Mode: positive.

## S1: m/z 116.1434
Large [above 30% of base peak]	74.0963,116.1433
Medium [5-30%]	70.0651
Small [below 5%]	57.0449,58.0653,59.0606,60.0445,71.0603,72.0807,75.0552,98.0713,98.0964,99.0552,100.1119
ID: C7H18N+; most likely C7H17N as [M+H]+. No structure assigned. Class: Organonitrogen compounds. (p = 0.95). Eluted at 544 s.
Candidates for C7H17N [M+H]+, with the chance of each: N,N-diethylpropan-2-amine, CCN(CC)C(C)C (10%); CCCN(CC)CC (6%); none of these (84%)
Annotated peaks: 72.0807: C4H10N+ (loss of C3H8); 74.0963: C4H12N+ (loss of C3H6); 116.1433: C7H18N+ precursor

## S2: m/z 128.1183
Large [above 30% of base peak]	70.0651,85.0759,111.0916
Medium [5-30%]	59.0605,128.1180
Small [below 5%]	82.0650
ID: The ion is C6H14N3+. (p = 1.00). Eluted at 544 s.
Candidates for C6H13N3 [M+H]+, with the chance of each: 2-(2-methyl-4,5-dihydroimidazol-1-yl)ethanamine, CC1=NCCN1CCN (10%); none of these (90%)
Annotated peaks: 59.0605: C2H7N2+ (loss of C4H7N); 70.0651: C4H8N+ (loss of C2H6N2); 85.0759: C4H9N2+ (loss of C2H5N); 111.0916: C6H11N2+ (loss of NH3); 128.1180: C6H14N3+ precursor

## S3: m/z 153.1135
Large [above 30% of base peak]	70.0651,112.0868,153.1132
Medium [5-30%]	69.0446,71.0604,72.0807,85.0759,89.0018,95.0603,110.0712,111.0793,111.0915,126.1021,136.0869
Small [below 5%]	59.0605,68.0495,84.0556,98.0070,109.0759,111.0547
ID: The ion is C7H13N4+. (p = 1.00). Eluted at 544 s.
Annotated peaks: 59.0605: C2H7N2+ (loss of C5H6N2); 68.0495: C4H6N+ (loss of C3H7N3); 69.0446: C3H5N2+ (loss of C4H8N2); 70.0651: C4H8N+ (loss of C3H5N3); 71.0604: C3H7N2+ (loss of C4H6N2); 72.0807: C4H10N+ (loss of C3H3N3); 85.0759: C4H9N2+ (loss of C3H4N2); 95.0603: C5H7N2+ (loss of C2H6N2); 109.0759: C6H9N2+ (loss of CH4N2); 110.0712: C5H8N3+ (loss of C2H5N); 111.0915: C6H11N2+ (loss of CH2N2); 112.0868: C5H10N3+ (loss of C2H3N); 126.1021: C6H12N3+ (loss of HCN); 136.0869: C7H10N3+ (loss of NH3); 153.1132: C7H13N4+ precursor

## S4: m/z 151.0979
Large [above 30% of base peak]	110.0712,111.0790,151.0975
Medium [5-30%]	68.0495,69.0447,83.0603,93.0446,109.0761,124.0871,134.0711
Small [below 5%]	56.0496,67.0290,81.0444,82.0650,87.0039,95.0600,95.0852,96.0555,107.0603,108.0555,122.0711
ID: The ion is C7H11N4+. (p = 0.99). Eluted at 544 s.
Annotated peaks: 67.0290: C3H3N2+ (loss of C4H8N2); 68.0495: C4H6N+ (loss of C3H5N3); 69.0447: C3H5N2+ (loss of C4H6N2); 82.0650: C5H8N+ (loss of C2H3N3); 83.0603: C4H7N2+ (loss of C3H4N2); 93.0446: C5H5N2+ (loss of C2H6N2); 109.0761: C6H9N2+ (loss of CH2N2); 110.0712: C5H8N3+ (loss of C2H3N); 124.0871: C6H10N3+ (loss of HCN); 134.0711: C7H8N3+ (loss of NH3); 151.0975: C7H11N4+ precursor

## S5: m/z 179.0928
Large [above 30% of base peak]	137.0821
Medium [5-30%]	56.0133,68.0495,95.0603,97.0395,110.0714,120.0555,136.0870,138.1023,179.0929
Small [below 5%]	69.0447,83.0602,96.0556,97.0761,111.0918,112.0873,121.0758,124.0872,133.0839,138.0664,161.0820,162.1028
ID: The ion is C8H11N4O+. (p = 1.00). Eluted at 545 s.
Annotated peaks: 56.0133: C2H2NO+; 68.0495: C4H6N+; 95.0603: C5H7N2+ (loss of C3H4N2O); 96.0556: C4H6N3+ (loss of C4H5NO); 97.0395: C4H5N2O+ (loss of C4H6N2); 110.0714: C5H8N3+ (loss of C3H3NO); 120.0555: C6H6N3+ (loss of C2H5NO); 136.0870: C7H10N3+ (loss of HNCO); 137.0821: C6H9N4+ (loss of C2H2O); 179.0929: C8H11N4O+ precursor

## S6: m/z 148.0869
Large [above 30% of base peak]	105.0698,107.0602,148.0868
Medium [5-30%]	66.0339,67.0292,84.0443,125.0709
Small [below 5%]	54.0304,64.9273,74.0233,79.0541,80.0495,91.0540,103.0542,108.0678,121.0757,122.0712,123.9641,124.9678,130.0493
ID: The ion is C8H10N3+. (p = 1.00). Eluted at 545 s.
Annotated peaks: 66.0339: C4H4N+ (loss of C4H6N2); 67.0292: C3H3N2+ (loss of C5H7N); 79.0541: C6H7+ (loss of C2H3N3); 80.0495: C5H6N+ (loss of C3H4N2); 107.0602: C6H7N2+ (loss of C2H3N); 121.0757: C7H9N2+ (loss of HCN); 148.0868: C8H10N3+ precursor

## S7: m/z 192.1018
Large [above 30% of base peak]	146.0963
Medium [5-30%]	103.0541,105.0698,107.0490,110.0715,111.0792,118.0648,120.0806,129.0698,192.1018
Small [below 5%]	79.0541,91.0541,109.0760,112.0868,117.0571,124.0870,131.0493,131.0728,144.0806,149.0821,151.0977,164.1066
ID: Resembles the [M+H]+ spectrum of 2-Hydroxy-N-phenylpropanamide (CC(O)C(=O)Nc1ccccc1, m/z 166.0863); the precursor differs by +C2H2. Likely C11H13NO2, observed as [M+H]+. The formula is firmer than the structure. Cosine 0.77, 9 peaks. Eluted at 545 s.
Annotated peaks: 79.0541: C6H7+; 91.0541: C7H7+; 103.0541: C8H7+ (loss of C3H7NO2); 105.0698: C8H9+ (loss of C3H5NO2); 118.0648: C8H8N+ (loss of C3H6O2); 120.0806: C8H10N+ (loss of C3H4O2); 129.0698: C10H9+ (loss of CH5NO2); 144.0806: C10H10N+ (loss of CH4O2); 146.0963: C10H12N+ (loss of CH2O2); 192.1018: C11H14NO2+ precursor

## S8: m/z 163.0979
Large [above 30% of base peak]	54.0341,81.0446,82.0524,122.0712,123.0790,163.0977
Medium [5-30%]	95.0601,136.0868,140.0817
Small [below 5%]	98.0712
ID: The ion is C8H11N4+. (p = 1.00). Eluted at 546 s.
Annotated peaks: 54.0341: C3H4N+; 81.0446: C4H5N2+ (loss of C4H6N2); 95.0601: C5H7N2+ (loss of C3H4N2); 122.0712: C6H8N3+ (loss of C2H3N); 123.0790: C6H9N3+•; 136.0868: C7H10N3+ (loss of HCN); 163.0977: C8H11N4+ precursor

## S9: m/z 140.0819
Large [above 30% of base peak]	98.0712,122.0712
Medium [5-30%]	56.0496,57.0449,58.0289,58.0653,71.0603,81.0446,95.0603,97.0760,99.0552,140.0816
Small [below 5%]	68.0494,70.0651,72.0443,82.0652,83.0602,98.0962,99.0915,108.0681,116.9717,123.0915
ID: C6H10N3O+; most likely C6H9N3O as [M+H]+. No structure assigned. (p = 0.85). Eluted at 546 s.
Annotated peaks: 56.0496: C3H6N+ (loss of C3H4N2O); 57.0449: C2H5N2+ (loss of C4H5NO); 58.0289: C2H4NO+ (loss of C4H6N2); 58.0653: C3H8N+ (loss of C3H2N2O); 71.0603: C3H7N2+ (loss of C3H3NO); 81.0446: C4H5N2+ (loss of C2H5NO); 82.0652: C5H8N+ (loss of CH2N2O); 95.0603: C5H7N2+ (loss of CH3NO); 97.0760: C5H9N2+ (loss of HNCO); 98.0712: C4H8N3+ (loss of C2H2O); 99.0552: C4H7N2O+ (loss of C2H3N); 122.0712: C6H8N3+ (loss of H2O); 140.0816: C6H10N3O+ precursor

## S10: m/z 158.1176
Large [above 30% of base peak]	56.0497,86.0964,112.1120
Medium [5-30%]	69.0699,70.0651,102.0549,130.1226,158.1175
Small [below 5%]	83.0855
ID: C8H16NO2+; most likely C8H15NO2 as [M+H]+. No structure assigned. Class: Carboxylic acids and derivatives. (p = 0.87). Eluted at 547 s.
Candidates for C8H15NO2 [M+H]+, with the chance of each: 2-(ethenylamino)-4-methylpentanoic acid, C=CNC(CC(C)C)C(=O)O (13%); 2-methyl-4-(2-methylpropyl)-1,3-oxazolidin-5-one, CC(C)CC1NC(C)OC1=O (4%); none of these (83%)
Annotated peaks: 56.0497: C3H6N+; 69.0699: C5H9+ (loss of C3H7NO2); 70.0651: C4H8N+ (loss of C4H8O2); 86.0964: C5H12N+ (loss of C3H4O2); 102.0549: C4H8NO2+ (loss of C4H8); 112.1120: C7H14N+ (loss of CH2O2); 130.1226: C7H16NO+ (loss of CO); 158.1175: C8H16NO2+ precursor

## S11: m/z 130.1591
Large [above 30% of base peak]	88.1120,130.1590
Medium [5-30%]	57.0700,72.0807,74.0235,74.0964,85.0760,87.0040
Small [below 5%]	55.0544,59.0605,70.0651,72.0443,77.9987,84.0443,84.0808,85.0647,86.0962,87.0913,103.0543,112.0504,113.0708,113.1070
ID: The ion is C8H20N+. Class: Organonitrogen compounds. (p = 1.00). Eluted at 547 s.
Annotated peaks: 57.0700: C4H9+ (loss of C4H11N); 72.0807: C4H10N+ (loss of C4H10); 74.0964: C4H12N+ (loss of C4H8); 86.0962: C5H12N+ (loss of C3H8); 88.1120: C5H14N+ (loss of C3H6); 130.1590: C8H20N+ precursor

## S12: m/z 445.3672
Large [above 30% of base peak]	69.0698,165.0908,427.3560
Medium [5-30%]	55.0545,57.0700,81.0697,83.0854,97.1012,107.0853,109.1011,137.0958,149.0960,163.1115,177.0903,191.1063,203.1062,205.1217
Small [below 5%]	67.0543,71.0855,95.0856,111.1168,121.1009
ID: The ion is C29H49O3+. Class: Prenol lipids. (p = 1.00). Eluted at 548 s.
Annotated peaks: 55.0545: C4H7+; 57.0700: C4H9+; 67.0543: C5H7+; 69.0698: C5H9+; 71.0855: C5H11+; 81.0697: C6H9+; 83.0854: C6H11+; 95.0856: C7H11+; 97.1012: C7H13+; 107.0853: C8H11+; 109.1011: C8H13+; 111.1168: C8H15+; 121.1009: C9H13+; 137.0958: C9H13O+; 149.0960: C10H13O+; 163.1115: C11H15O+; 165.0908: C10H13O2+; 177.0903: C11H13O2+; 191.1063: C12H15O2+; 203.1062: C13H15O2+; 205.1217: C13H17O2+; 427.3560: C29H47O2+ (loss of H2O)

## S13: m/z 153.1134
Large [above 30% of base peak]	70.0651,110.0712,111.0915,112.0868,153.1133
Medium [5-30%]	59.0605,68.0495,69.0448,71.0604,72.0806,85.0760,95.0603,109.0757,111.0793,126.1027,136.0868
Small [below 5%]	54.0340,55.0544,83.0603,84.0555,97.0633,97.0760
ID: The ion is C7H13N4+. (p = 1.00). Eluted at 548 s.
Annotated peaks: 59.0605: C2H7N2+ (loss of C5H6N2); 68.0495: C4H6N+ (loss of C3H7N3); 69.0448: C3H5N2+ (loss of C4H8N2); 70.0651: C4H8N+ (loss of C3H5N3); 71.0604: C3H7N2+ (loss of C4H6N2); 72.0806: C4H10N+ (loss of C3H3N3); 85.0760: C4H9N2+ (loss of C3H4N2); 95.0603: C5H7N2+ (loss of C2H6N2); 109.0757: C6H9N2+ (loss of CH4N2); 110.0712: C5H8N3+ (loss of C2H5N); 111.0915: C6H11N2+ (loss of CH2N2); 112.0868: C5H10N3+ (loss of C2H3N); 126.1027: C6H12N3+ (loss of HCN); 136.0868: C7H10N3+ (loss of NH3); 153.1133: C7H13N4+ precursor

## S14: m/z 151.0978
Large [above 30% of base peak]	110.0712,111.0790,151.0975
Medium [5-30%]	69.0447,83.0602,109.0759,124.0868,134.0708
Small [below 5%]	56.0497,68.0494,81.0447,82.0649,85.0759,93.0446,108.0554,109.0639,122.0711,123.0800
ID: The ion is C7H11N4+. (p = 0.99). Eluted at 548 s.
Annotated peaks: 68.0494: C4H6N+ (loss of C3H5N3); 69.0447: C3H5N2+ (loss of C4H6N2); 83.0602: C4H7N2+ (loss of C3H4N2); 93.0446: C5H5N2+ (loss of C2H6N2); 108.0554: C5H6N3+ (loss of C2H5N); 109.0759: C6H9N2+ (loss of CH2N2); 110.0712: C5H8N3+ (loss of C2H3N); 124.0868: C6H10N3+ (loss of HCN); 134.0708: C7H8N3+ (loss of NH3); 151.0975: C7H11N4+ precursor

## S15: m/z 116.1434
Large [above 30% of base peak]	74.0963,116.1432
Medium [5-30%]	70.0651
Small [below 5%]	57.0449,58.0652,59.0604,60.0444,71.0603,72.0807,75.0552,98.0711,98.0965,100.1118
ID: C7H18N+; most likely C7H17N as [M+H]+. No structure assigned. Class: Organonitrogen compounds. (p = 0.96). Eluted at 549 s.
Candidates for C7H17N [M+H]+, with the chance of each: N,N-diethylpropan-2-amine, CCN(CC)C(C)C (10%); CCCN(CC)CC (6%); none of these (84%)
Annotated peaks: 72.0807: C4H10N+ (loss of C3H8); 74.0963: C4H12N+ (loss of C3H6); 116.1432: C7H18N+ precursor

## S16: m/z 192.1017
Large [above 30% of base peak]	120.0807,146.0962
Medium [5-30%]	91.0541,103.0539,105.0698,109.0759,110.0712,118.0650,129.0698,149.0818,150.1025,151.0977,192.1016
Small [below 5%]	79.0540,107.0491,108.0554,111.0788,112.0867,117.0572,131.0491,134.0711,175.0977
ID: The ion is C11H14NO2+. (p = 1.00). Eluted at 549 s.
Annotated peaks: 91.0541: C7H7+; 103.0539: C8H7+ (loss of C3H7NO2); 105.0698: C8H9+ (loss of C3H5NO2); 107.0491: C7H7O+ (loss of C4H7NO); 118.0650: C8H8N+ (loss of C3H6O2); 120.0807: C8H10N+ (loss of C3H4O2); 129.0698: C10H9+ (loss of CH5NO2); 146.0962: C10H12N+ (loss of CH2O2); 192.1016: C11H14NO2+ precursor

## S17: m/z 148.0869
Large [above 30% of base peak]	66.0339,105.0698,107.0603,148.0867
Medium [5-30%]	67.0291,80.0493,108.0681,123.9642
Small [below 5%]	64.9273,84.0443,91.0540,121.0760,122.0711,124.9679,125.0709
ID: The ion is C8H10N3+. (p = 1.00). Eluted at 549 s.
Annotated peaks: 66.0339: C4H4N+ (loss of C4H6N2); 67.0291: C3H3N2+ (loss of C5H7N); 80.0493: C5H6N+ (loss of C3H4N2); 107.0603: C6H7N2+ (loss of C2H3N); 148.0867: C8H10N3+ precursor

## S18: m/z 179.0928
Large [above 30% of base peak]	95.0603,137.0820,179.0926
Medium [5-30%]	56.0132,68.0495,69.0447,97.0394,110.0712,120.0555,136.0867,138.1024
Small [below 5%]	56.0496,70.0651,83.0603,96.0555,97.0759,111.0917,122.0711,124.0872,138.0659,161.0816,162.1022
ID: The ion is C8H11N4O+. Class: Azoles. (p = 1.00). Eluted at 549 s.
Annotated peaks: 56.0132: C2H2NO+; 68.0495: C4H6N+; 69.0447: C3H5N2+; 83.0603: C4H7N2+ (loss of C4H4N2O); 95.0603: C5H7N2+ (loss of C3H4N2O); 96.0555: C4H6N3+ (loss of C4H5NO); 97.0394: C4H5N2O+ (loss of C4H6N2); 97.0759: C5H9N2+ (loss of C3H2N2O); 110.0712: C5H8N3+ (loss of C3H3NO); 120.0555: C6H6N3+ (loss of C2H5NO); 136.0867: C7H10N3+ (loss of HNCO); 137.0820: C6H9N4+ (loss of C2H2O); 179.0926: C8H11N4O+ precursor

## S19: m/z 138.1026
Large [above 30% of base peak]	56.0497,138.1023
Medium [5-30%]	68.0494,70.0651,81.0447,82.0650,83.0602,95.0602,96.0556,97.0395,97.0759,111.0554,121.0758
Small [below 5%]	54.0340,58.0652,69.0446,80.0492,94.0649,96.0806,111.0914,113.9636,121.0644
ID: The ion is C7H12N3+. (p = 1.00). Eluted at 549 s.
Annotated peaks: 54.0340: C3H4N+ (loss of C4H8N2); 56.0497: C3H6N+ (loss of C4H6N2); 58.0652: C3H8N+ (loss of C4H4N2); 68.0494: C4H6N+ (loss of C3H6N2); 69.0446: C3H5N2+ (loss of C4H7N); 70.0651: C4H8N+ (loss of C3H4N2); 80.0492: C5H6N+ (loss of C2H6N2); 81.0447: C4H5N2+ (loss of C3H7N); 82.0650: C5H8N+ (loss of C2H4N2); 83.0602: C4H7N2+ (loss of C3H5N); 94.0649: C6H8N+ (loss of CH4N2); 95.0602: C5H7N2+ (loss of C2H5N); 96.0556: C4H6N3+ (loss of C3H6); 96.0806: C6H10N+ (loss of CH2N2); 97.0759: C5H9N2+ (loss of C2H3N); 111.0914: C6H11N2+ (loss of HCN); 121.0758: C7H9N2+ (loss of NH3); 138.1023: C7H12N3+ precursor

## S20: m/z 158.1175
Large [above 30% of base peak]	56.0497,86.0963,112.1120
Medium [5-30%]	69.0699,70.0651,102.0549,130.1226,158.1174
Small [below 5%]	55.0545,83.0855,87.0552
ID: C8H16NO2+; most likely C8H15NO2 as [M+H]+. No structure assigned. Class: Carboxylic acids and derivatives. (p = 0.87). Eluted at 550 s.
Candidates for C8H15NO2 [M+H]+, with the chance of each: 2-(ethenylamino)-4-methylpentanoic acid, C=CNC(CC(C)C)C(=O)O (13%); 2-methyl-4-(2-methylpropyl)-1,3-oxazolidin-5-one, CC(C)CC1NC(C)OC1=O (4%); none of these (83%)
Annotated peaks: 56.0497: C3H6N+; 69.0699: C5H9+ (loss of C3H7NO2); 70.0651: C4H8N+ (loss of C4H8O2); 86.0963: C5H12N+ (loss of C3H4O2); 102.0549: C4H8NO2+ (loss of C4H8); 112.1120: C7H14N+ (loss of CH2O2); 130.1226: C7H16NO+ (loss of CO); 158.1174: C8H16NO2+ precursor

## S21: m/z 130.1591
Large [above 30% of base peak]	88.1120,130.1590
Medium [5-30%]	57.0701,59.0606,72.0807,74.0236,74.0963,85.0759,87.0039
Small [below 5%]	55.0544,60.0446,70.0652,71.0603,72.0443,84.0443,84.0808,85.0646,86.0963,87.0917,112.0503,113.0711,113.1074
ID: The ion is C8H20N+. Class: Organonitrogen compounds. (p = 1.00). Eluted at 550 s.
Annotated peaks: 55.0544: C4H7+ (loss of C4H13N); 57.0701: C4H9+ (loss of C4H11N); 72.0807: C4H10N+ (loss of C4H10); 74.0963: C4H12N+ (loss of C4H8); 86.0963: C5H12N+ (loss of C3H8); 88.1120: C5H14N+ (loss of C3H6); 130.1590: C8H20N+ precursor

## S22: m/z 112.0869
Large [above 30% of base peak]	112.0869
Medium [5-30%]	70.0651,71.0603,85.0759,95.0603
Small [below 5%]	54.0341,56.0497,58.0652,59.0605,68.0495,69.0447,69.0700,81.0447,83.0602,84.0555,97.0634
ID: The ion is C5H10N3+. (p = 1.00). Eluted at 551 s.
Annotated peaks: 54.0341: C3H4N+ (loss of C2H6N2); 56.0497: C3H6N+ (loss of C2H4N2); 58.0652: C3H8N+ (loss of C2H2N2); 59.0605: C2H7N2+ (loss of C3H3N); 68.0495: C4H6N+ (loss of CH4N2); 69.0447: C3H5N2+ (loss of C2H5N); 70.0651: C4H8N+ (loss of CH2N2); 71.0603: C3H7N2+ (loss of C2H3N); 81.0447: C4H5N2+ (loss of CH5N); 83.0602: C4H7N2+ (loss of CH3N); 84.0555: C3H6N3+ (loss of C2H4); 85.0759: C4H9N2+ (loss of HCN); 95.0603: C5H7N2+ (loss of NH3); 112.0869: C5H10N3+ precursor

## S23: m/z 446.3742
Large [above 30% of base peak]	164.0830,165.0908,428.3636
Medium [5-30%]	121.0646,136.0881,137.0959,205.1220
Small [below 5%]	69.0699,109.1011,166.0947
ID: Level 4: C27H47N3O2 | [M+H]+. Eluted at 551 s.
Annotated peaks: 121.0646: C8H9O+; 136.0881: C9H12O+•; 137.0959: C9H13O+; 164.0830: C10H12O2+•; 165.0908: C10H13O2+; 205.1220: C13H17O2+; 428.3636: C27H46N3O+ (loss of H2O)

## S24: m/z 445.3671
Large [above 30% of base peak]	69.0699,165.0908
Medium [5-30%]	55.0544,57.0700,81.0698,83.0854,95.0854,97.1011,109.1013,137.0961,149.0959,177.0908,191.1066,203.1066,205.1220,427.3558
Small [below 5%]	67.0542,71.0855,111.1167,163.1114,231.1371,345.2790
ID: The ion is C29H49O3+. Class: Prenol lipids. (p = 1.00). Eluted at 551 s.
Annotated peaks: 55.0544: C4H7+; 57.0700: C4H9+; 69.0699: C5H9+; 81.0698: C6H9+; 83.0854: C6H11+; 95.0854: C7H11+; 97.1011: C7H13+; 109.1013: C8H13+; 137.0961: C9H13O+; 149.0959: C10H13O+; 163.1114: C11H15O+; 165.0908: C10H13O2+; 177.0908: C11H13O2+; 191.1066: C12H15O2+; 203.1066: C13H15O2+; 205.1220: C13H17O2+; 427.3558: C29H47O2+ (loss of H2O)

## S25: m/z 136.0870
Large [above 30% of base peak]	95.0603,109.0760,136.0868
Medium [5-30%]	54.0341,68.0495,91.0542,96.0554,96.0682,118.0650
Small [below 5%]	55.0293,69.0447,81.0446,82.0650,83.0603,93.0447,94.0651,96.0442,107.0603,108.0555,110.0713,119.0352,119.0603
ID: The ion is C7H10N3+. (p = 1.00). Eluted at 552 s.
Annotated peaks: 54.0341: C3H4N+ (loss of C4H6N2); 55.0293: C2H3N2+ (loss of C5H7N); 68.0495: C4H6N+ (loss of C3H4N2); 69.0447: C3H5N2+ (loss of C4H5N); 83.0603: C4H7N2+ (loss of C3H3N); 93.0447: C5H5N2+ (loss of C2H5N); 94.0651: C6H8N+ (loss of CH2N2); 95.0603: C5H7N2+ (loss of C2H3N); 96.0554: C4H6N3+ (loss of C3H4); 107.0603: C6H7N2+ (loss of CH3N); 108.0555: C5H6N3+ (loss of C2H4); 109.0760: C6H9N2+ (loss of HCN); 110.0713: C5H8N3+ (loss of C2H2); 119.0603: C7H7N2+ (loss of NH3); 136.0868: C7H10N3+ precursor

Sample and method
Source: Mus musculus
Instrument: Q Exactive
Study: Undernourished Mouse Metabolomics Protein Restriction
